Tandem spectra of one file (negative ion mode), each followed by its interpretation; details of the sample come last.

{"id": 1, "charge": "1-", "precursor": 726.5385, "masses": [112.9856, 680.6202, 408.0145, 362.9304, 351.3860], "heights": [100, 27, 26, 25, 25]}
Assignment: Unknown. RT = 593 s Energy setting: 35.

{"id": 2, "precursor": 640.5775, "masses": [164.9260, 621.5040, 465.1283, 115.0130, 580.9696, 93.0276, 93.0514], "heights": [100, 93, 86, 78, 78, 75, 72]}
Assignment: Unknown. RT = 595 s Energy setting: 35.

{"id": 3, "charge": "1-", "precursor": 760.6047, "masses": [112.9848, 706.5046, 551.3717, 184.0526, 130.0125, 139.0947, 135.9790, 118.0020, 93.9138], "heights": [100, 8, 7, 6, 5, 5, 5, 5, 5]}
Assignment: The ion is C44H83NNaO7-. This ion alone may not settle the call. Estimated probability 0.94. RT = 590 s Energy setting: 35.
Fragment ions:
- 130.0125 C2H5NNaO4-
- 112.9848 C2H2NaO4-

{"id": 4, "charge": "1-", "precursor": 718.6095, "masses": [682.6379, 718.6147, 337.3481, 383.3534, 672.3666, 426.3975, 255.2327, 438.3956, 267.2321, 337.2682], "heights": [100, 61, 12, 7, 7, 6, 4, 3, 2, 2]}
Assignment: Likely formula C42H85NO5 ([M+Cl]-, ion C42H85ClNO5-). Likely class: Sphingolipids. Estimated probability 0.94. RT = 591 s Energy setting: 35.
Fragment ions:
- 718.6147 C42H85ClNO5- (precursor)
- 682.6379 C42H84NO5- (loss of HCl)
- 383.3534 C24H47O3-
- 337.3481 C23H45O-

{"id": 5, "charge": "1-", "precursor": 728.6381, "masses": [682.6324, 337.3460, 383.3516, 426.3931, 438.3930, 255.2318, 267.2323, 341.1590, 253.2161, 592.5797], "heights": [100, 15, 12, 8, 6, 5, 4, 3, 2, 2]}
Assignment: The ion is C43H86NO7-. Likely class: Sphingolipids. Estimated probability 0.98. RT = 590 s Energy setting: 35.
Fragment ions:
- 682.6324 C42H84NO5- (loss of CH2O2)
- 438.3930 C27H52NO3-
- 426.3931 C26H52NO3-
- 383.3516 C24H47O3-
- 337.3460 C23H45O-
- 255.2318 C16H31O2-

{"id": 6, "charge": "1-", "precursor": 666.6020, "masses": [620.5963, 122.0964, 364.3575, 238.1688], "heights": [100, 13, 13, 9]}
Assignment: The ion is C41H80NO5-. Likely class: Sphingolipids. Estimated probability 0.96. RT = 588 s Energy setting: 35.
Fragment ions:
- 620.5963 C40H78NO3- (loss of CH2O2)
- 364.3575 C24H46NO-
- 122.0964 C8H12N-

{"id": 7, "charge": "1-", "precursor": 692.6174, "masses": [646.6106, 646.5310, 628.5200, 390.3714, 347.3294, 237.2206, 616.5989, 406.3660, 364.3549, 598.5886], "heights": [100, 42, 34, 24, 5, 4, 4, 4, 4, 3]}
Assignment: The ion is C43H82NO5-. Likely class: Sphingolipids. Estimated probability 1.00. RT = 596 s Energy setting: 35.
Fragment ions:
- 646.6106 C42H80NO3- (loss of CH2O2)
- 616.5989 C41H78NO2- (loss of C2H4O3)
- 390.3714 C26H48NO-
- 347.3294 C24H43O-
- 237.2206 C16H29O-

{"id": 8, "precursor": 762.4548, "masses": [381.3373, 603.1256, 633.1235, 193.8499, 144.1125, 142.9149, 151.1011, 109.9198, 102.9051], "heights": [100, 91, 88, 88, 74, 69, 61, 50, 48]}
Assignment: Unknown. RT = 586 s Energy setting: 35.

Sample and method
Organism: Homo sapiens
MS platform: Obitrap ID-X Tribrid
Study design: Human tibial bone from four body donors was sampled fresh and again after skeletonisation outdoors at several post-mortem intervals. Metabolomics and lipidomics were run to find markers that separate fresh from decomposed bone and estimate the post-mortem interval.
Time: 219 days post-mortem
Material: tibial bone
Decomposition stage: Skeletonised
Method: HILIC, negative ESI, metabolomics
Clinical group: deceased body donor
Data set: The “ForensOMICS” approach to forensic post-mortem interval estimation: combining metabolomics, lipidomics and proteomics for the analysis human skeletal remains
